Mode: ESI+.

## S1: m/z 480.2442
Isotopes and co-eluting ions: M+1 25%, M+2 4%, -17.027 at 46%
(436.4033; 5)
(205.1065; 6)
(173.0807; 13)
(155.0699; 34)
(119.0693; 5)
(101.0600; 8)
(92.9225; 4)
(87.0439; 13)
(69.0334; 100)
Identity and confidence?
C21H38NO11+; most likely C21H34O11 as [M+NH4]+. No structure assigned. Confidence 0.98. Eluted at 253 s.
Candidates for C21H34O11 [M+NH4]+, with the chance of each: COC(=O)CC(C)OC(=O)CC(C)OC(=O)CC(C)OC(=O)CC(C)OC(=O)CC(C)O (in silico) (20%) | none of these (80%)
Peak formulas, by exact mass: 69.0334 C4H5O+ | 87.0439 C4H7O2+ | 101.0600 C5H9O2+ | 119.0693 C5H11O3+ | 155.0699 C8H11O3+ | 173.0807 C8H13O4+ | 205.1065 C9H17O5+

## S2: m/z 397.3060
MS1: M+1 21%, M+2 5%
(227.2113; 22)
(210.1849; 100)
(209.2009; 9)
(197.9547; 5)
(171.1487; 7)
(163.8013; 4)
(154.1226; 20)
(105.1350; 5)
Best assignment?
Ion formula C22H41N2O4+; adduct and structure open. Confidence 0.97. Eluted at 239 s.
Peak formulas, by exact mass: 154.1226 C9H16NO+ | 171.1487 C9H19N2O+ | 209.2009 C13H25N2+ | 210.1849 C13H24NO+ | 227.2113 C13H27N2O+

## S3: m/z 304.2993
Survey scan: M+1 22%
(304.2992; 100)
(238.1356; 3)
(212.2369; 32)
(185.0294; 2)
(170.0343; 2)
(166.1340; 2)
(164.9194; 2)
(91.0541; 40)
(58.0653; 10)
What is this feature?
Benzododecinium, CCCCCCCCCCCC[N+](C)(C)Cc1ccccc1 or a close isomer (C21H38N, [M]+). Likely class: Benzene and substituted derivatives. Confidence 0.95. Eluted at 332 s.
Candidates for C21H38N [M]+, with the chance of each: Benzododecinium, CCCCCCCCCCCC[N+](C)(C)Cc1ccccc1 (95%) | none of these (5%)
Peak formulas, by exact mass: 58.0653 C3H8N+ | 91.0541 C7H7+ | 212.2369 C14H30N+ | 304.2992 precursor

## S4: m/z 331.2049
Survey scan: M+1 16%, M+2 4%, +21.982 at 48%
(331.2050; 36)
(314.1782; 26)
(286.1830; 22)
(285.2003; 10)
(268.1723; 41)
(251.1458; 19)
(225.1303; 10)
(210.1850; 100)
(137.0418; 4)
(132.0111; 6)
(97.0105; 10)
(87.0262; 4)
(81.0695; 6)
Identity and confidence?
Ion formula C16H31N2O3S+; adduct and structure open. Confidence 0.96. Eluted at 242 s.
Peak formulas, by exact mass: 81.0695 C6H9+ | 87.0262 C4H7S+ | 97.0105 C5H5S+ | 132.0111 C4H6NO2S+ | 137.0418 C8H9S+ | 210.1850 C13H24NO+ | 225.1303 C13H21OS+ | 251.1458 C15H23OS+ | 268.1723 C15H26NOS+ | 286.1830 C15H28NO2S+ | 314.1782 C16H28NO3S+ | 331.2050 precursor

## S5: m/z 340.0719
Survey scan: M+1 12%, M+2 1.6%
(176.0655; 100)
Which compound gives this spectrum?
Formula C15H12F3N3OS ([M+H]+), rings plus double bonds: 10. No structure assigned. Eluted at 73 s.

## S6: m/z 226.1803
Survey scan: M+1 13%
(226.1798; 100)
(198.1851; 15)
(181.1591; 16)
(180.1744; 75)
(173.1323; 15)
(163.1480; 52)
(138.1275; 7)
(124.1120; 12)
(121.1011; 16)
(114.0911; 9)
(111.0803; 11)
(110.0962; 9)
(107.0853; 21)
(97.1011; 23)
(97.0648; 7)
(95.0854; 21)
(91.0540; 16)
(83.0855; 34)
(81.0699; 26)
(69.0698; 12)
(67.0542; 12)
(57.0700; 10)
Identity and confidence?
Ion formula C13H24NO2+; adduct and structure open. Confidence 1.00. Eluted at 156 s.
Candidates, with the chance of each: 13-amino-13-oxotridecanoic acid, NC(=O)CCCCCCCCCCCC(=O)O as [M+H-H2O]+ (in silico) (9%) | azacyclotetradecane-2,14-dione, O=C1CCCCCCCCCCCC(=O)N1 as [M+H]+ (3%) | 12-(methylamino)-12-oxododecanoic acid, CNC(=O)CCCCCCCCCCC(=O)O as [M+H-H2O]+ (3%) | none of these (85%)
Peak formulas, by exact mass: 57.0700 C4H9+ | 67.0542 C5H7+ | 69.0698 C5H9+ | 81.0699 C6H9+ | 83.0855 C6H11+ | 91.0540 C7H7+ | 95.0854 C7H11+ | 97.0648 C6H9O+ | 97.1011 C7H13+ | 107.0853 C8H11+ | 110.0962 C7H12N+ | 111.0803 C7H11O+ | 114.0911 C6H12NO+ | 121.1011 C9H13+ | 124.1120 C8H14N+ | 138.1275 C9H16N+ | 163.1480 C12H19+ | 173.1323 C13H17+ | 180.1744 C12H22N+ | 181.1591 C12H21O+ | 198.1851 C12H24NO+ | 226.1798 precursor

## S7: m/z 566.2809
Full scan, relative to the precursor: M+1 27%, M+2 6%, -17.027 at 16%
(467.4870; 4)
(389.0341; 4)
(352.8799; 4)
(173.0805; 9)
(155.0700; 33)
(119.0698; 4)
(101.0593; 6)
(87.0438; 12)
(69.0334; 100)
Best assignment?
C25H44NO13+; most likely C25H40O13 as [M+NH4]+. No structure assigned. Likely class: Carboxylic acids and derivatives. Confidence 0.97. Eluted at 260 s.
Candidates for C25H40O13 [M+NH4]+, with the chance of each: COC(=O)CC(C)OC(=O)CC(C)OC(=O)CC(C)OC(=O)CC(C)OC(=O)CC(C)OC(=O)CC(C)O (in silico) (20%) | none of these (80%)
Peak formulas, by exact mass: 69.0334 C4H5O+ | 87.0438 C4H7O2+ | 101.0593 C5H9O2+ | 119.0698 C5H11O3+ | 155.0700 C8H11O3+ | 173.0805 C8H13O4+

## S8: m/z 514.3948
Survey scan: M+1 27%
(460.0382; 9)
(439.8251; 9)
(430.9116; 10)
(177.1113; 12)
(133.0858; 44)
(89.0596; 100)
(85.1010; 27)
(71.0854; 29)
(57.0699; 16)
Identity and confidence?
C25H56NO9+; most likely C25H52O9 as [M+NH4]+. No structure assigned. Confidence 0.95. Eluted at 325 s.
Candidates for C25H52O9 [M+NH4]+, with the chance of each: CCCCCCCCCOCCOCCOCCOCCOCCOCCOCCOCCO (46%) | CC(C)CCCCCCOCCOCCOCCOCCOCCOCCOCCOCCO (in silico) (3%) | none of these (51%)
Peak formulas, by exact mass: 57.0699 C4H9+ | 71.0854 C5H11+ | 85.1010 C6H13+ | 89.0596 C4H9O2+ | 133.0858 C6H13O3+ | 177.1113 C8H17O4+

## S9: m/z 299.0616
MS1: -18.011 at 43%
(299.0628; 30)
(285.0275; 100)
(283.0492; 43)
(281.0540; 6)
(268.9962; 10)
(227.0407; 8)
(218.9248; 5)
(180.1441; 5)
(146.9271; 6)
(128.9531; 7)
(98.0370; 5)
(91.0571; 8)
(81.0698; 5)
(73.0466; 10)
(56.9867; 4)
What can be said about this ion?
No annotation. Eluted at 296 s.

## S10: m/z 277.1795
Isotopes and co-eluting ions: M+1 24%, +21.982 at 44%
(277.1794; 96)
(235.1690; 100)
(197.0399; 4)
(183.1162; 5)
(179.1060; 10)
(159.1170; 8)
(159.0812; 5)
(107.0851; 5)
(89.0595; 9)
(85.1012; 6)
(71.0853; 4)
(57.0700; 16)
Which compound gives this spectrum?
Ion formula C17H25O3+; adduct and structure open. Confidence 0.99. Eluted at 334 s.
Peak formulas, by exact mass: 57.0700 C4H9+ | 71.0853 C5H11+ | 85.1012 C6H13+ | 107.0851 C8H11+ | 159.0812 C11H11O+ | 159.1170 C12H15+ | 179.1060 C11H15O2+ | 183.1162 C14H15+ | 235.1690 C15H23O2+ | 277.1794 precursor

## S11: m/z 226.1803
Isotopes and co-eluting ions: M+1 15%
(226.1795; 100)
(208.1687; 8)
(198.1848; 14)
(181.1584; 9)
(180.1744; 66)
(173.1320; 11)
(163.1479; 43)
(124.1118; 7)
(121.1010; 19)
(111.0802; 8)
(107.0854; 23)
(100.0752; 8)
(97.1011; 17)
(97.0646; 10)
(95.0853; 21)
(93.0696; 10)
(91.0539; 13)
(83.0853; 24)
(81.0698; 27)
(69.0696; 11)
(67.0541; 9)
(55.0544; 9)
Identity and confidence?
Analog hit: FA 13:1;O2 | [M+H-H2O]+ | delta -0.9840 | +HN -O. Ion formula C13H24NO2+. Reads as O replaced by NH (such as acid to amide). Treat the relationship as a lead only. Eluted at 176 s.
Peak formulas, by exact mass: 55.0544 C4H7+ | 67.0541 C5H7+ | 69.0696 C5H9+ | 81.0698 C6H9+ | 83.0853 C6H11+ | 93.0696 C7H9+ | 95.0853 C7H11+ | 97.0646 C6H9O+ | 97.1011 C7H13+ | 100.0752 C5H10NO+ | 107.0854 C8H11+ | 111.0802 C7H11O+ | 121.1010 C9H13+ | 124.1118 C8H14N+ | 163.1479 C12H19+ | 180.1744 C12H22N+ | 181.1584 C12H21O+ | 226.1795 precursor

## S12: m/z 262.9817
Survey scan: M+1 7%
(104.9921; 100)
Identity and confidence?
No annotation. Eluted at 163 s.

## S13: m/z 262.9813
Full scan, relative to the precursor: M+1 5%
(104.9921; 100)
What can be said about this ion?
Not annotated. Eluted at 247 s.

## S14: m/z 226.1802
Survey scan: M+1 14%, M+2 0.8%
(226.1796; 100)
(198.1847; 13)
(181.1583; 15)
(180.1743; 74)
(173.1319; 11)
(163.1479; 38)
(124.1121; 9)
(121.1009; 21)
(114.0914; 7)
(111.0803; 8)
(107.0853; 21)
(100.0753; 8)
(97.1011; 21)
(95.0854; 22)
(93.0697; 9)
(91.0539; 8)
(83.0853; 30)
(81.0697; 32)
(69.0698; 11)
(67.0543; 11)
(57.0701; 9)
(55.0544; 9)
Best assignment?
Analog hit: FA 13:1;O2 | [M+H-H2O]+ | delta -0.9840 | +HN -O. Ion formula C13H24NO2+. Reads as O replaced by NH (such as acid to amide). Treat the relationship as a lead only. Eluted at 163 s.
Peak formulas, by exact mass: 55.0544 C4H7+ | 57.0701 C4H9+ | 67.0543 C5H7+ | 69.0698 C5H9+ | 81.0697 C6H9+ | 83.0853 C6H11+ | 93.0697 C7H9+ | 95.0854 C7H11+ | 97.1011 C7H13+ | 100.0753 C5H10NO+ | 107.0853 C8H11+ | 111.0803 C7H11O+ | 114.0914 C6H12NO+ | 121.1009 C9H13+ | 124.1121 C8H14N+ | 163.1479 C12H19+ | 180.1743 C12H22N+ | 181.1583 C12H21O+ | 226.1796 precursor

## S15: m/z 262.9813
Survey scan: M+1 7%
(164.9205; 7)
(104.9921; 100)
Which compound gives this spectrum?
No confident match or formula. Eluted at 279 s.

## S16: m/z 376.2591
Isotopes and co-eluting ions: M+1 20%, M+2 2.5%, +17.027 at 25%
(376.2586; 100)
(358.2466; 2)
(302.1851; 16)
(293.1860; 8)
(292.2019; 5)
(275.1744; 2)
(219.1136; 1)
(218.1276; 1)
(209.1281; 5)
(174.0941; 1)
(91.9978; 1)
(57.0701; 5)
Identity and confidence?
Ion formula C21H34N3O3+; adduct and structure open. Confidence 0.93. Eluted at 287 s.
Peak formulas, by exact mass: 57.0701 C4H9+ | 209.1281 C11H17N2O2+ | 218.1276 C12H16N3O+ | 275.1744 C16H23N2O2+ | 292.2019 C16H26N3O2+ | 293.1860 C16H25N2O3+ | 302.1851 C17H24N3O2+ | 376.2586 precursor

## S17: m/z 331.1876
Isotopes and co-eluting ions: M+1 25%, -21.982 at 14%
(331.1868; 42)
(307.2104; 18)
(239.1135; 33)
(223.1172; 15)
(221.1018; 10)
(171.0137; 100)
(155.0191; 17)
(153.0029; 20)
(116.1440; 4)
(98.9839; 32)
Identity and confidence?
No confident match or formula. Eluted at 332 s.

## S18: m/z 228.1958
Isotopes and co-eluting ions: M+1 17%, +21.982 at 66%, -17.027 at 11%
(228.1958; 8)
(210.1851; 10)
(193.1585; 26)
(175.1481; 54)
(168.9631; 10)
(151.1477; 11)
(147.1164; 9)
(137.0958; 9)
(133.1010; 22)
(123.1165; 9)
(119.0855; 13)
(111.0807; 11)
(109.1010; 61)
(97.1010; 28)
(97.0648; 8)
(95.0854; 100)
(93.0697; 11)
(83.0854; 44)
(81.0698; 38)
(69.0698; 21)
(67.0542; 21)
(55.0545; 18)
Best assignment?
Ion formula C13H26NO2+; adduct and structure open. Likely class: Fatty Acyls. Confidence 1.00. Eluted at 268 s.
Peak formulas, by exact mass: 55.0545 C4H7+ | 67.0542 C5H7+ | 69.0698 C5H9+ | 81.0698 C6H9+ | 83.0854 C6H11+ | 93.0697 C7H9+ | 95.0854 C7H11+ | 97.0648 C6H9O+ | 97.1010 C7H13+ | 109.1010 C8H13+ | 111.0807 C7H11O+ | 119.0855 C9H11+ | 123.1165 C9H15+ | 133.1010 C10H13+ | 147.1164 C11H15+ | 151.1477 C11H19+ | 175.1481 C13H19+ | 193.1585 C13H21O+ | 210.1851 C13H24NO+ | 228.1958 precursor

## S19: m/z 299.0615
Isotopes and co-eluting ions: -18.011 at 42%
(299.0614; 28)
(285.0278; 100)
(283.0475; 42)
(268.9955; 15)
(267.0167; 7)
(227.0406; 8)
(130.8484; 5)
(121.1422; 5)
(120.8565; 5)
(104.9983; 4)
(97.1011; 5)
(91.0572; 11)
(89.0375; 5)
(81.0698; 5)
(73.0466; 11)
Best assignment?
Not annotated. Eluted at 321 s.

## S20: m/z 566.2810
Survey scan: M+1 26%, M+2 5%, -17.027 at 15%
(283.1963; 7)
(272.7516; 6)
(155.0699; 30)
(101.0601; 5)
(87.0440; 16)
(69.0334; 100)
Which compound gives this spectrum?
C25H44NO13+; most likely C25H40O13 as [M+NH4]+. No structure assigned. Likely class: Carboxylic acids and derivatives. Confidence 0.97. Eluted at 254 s.
Candidates for C25H40O13 [M+NH4]+, with the chance of each: COC(=O)CC(C)OC(=O)CC(C)OC(=O)CC(C)OC(=O)CC(C)OC(=O)CC(C)OC(=O)CC(C)O (in silico) (20%) | none of these (80%)
Peak formulas, by exact mass: 69.0334 C4H5O+ | 87.0440 C4H7O2+ | 101.0601 C5H9O2+ | 155.0699 C8H11O3+

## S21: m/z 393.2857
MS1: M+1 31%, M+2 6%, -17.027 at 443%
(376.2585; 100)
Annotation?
Best ion formula, uncertain: C21H37N4O3+. Confidence 0.86. Eluted at 287 s.
Peak formulas, by exact mass: 376.2585 C21H34N3O3+

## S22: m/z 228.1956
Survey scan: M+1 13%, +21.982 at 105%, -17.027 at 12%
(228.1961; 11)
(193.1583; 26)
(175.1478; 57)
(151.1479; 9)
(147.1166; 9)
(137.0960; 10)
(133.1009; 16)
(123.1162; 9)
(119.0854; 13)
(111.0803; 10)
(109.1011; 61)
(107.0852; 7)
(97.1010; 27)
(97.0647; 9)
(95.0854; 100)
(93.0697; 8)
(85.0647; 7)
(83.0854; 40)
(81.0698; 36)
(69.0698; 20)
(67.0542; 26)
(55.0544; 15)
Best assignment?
Ion formula C13H26NO2+; adduct and structure open. Likely class: Fatty Acyls. Confidence 1.00. Eluted at 281 s.
Peak formulas, by exact mass: 55.0544 C4H7+ | 67.0542 C5H7+ | 69.0698 C5H9+ | 81.0698 C6H9+ | 83.0854 C6H11+ | 85.0647 C5H9O+ | 93.0697 C7H9+ | 95.0854 C7H11+ | 97.0647 C6H9O+ | 97.1010 C7H13+ | 107.0852 C8H11+ | 109.1011 C8H13+ | 111.0803 C7H11O+ | 119.0854 C9H11+ | 123.1162 C9H15+ | 133.1009 C10H13+ | 147.1166 C11H15+ | 151.1479 C11H19+ | 175.1478 C13H19+ | 193.1583 C13H21O+ | 228.1961 precursor

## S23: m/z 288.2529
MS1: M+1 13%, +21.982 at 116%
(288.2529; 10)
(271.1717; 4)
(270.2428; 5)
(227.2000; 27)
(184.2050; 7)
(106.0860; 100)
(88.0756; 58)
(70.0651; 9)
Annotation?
C16H33NO3, seen as [M+H]+. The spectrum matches Lauryl diethanolamide, CCCCCCCCCCCC(=O)N(CCO)CCO (MSI level 2). Branching and double-bond position are not determined by this spectrum. Eluted at 342 s.
Peak formulas, by exact mass: 70.0651 C4H8N+ | 88.0756 C4H10NO+ | 106.0860 C4H12NO2+ | 227.2000 C14H27O2+ | 270.2428 C16H32NO2+ | 288.2529 precursor

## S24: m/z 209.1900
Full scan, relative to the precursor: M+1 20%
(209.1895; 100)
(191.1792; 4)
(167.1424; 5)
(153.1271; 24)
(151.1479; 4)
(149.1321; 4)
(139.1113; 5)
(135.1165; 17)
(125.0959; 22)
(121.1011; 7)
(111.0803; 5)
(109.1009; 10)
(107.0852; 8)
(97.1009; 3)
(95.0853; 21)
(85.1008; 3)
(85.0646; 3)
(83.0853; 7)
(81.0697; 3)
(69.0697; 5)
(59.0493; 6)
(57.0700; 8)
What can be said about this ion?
Ion formula C14H25O+; adduct and structure open. Confidence 1.00. Eluted at 321 s.
Candidates for C14H26O2 [M+H-H2O]+, with the chance of each: 2,4,7,9-Tetramethyl-5-decyne-4,7-diol, CC(C)CC(C)(O)C#CC(C)(O)CC(C)C (30%) | none of these (70%)
Peak formulas, by exact mass: 57.0700 C4H9+ | 59.0493 C3H7O+ | 69.0697 C5H9+ | 81.0697 C6H9+ | 83.0853 C6H11+ | 85.0646 C5H9O+ | 85.1008 C6H13+ | 95.0853 C7H11+ | 97.1009 C7H13+ | 107.0852 C8H11+ | 109.1009 C8H13+ | 111.0803 C7H11O+ | 121.1011 C9H13+ | 125.0959 C8H13O+ | 135.1165 C10H15+ | 139.1113 C9H15O+ | 149.1321 C11H17+ | 151.1479 C11H19+ | 153.1271 C10H17O+ | 167.1424 C11H19O+ | 191.1792 C14H23+ | 209.1895 precursor

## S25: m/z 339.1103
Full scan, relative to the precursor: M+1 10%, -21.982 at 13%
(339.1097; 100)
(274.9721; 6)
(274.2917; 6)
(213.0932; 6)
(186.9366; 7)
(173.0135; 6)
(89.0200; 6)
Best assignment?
Unknown. Eluted at 307 s.

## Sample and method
Sample origin: Homo sapiens
Instrument: Thermo Q Exactive Orbitrap
Sample metadata: strain: A549; method: reversed phase C18, positive mode; genotype: wild type; time: 24 hours; treatment: 13C3 serine tracer; material: lung cancer cells
Dataset: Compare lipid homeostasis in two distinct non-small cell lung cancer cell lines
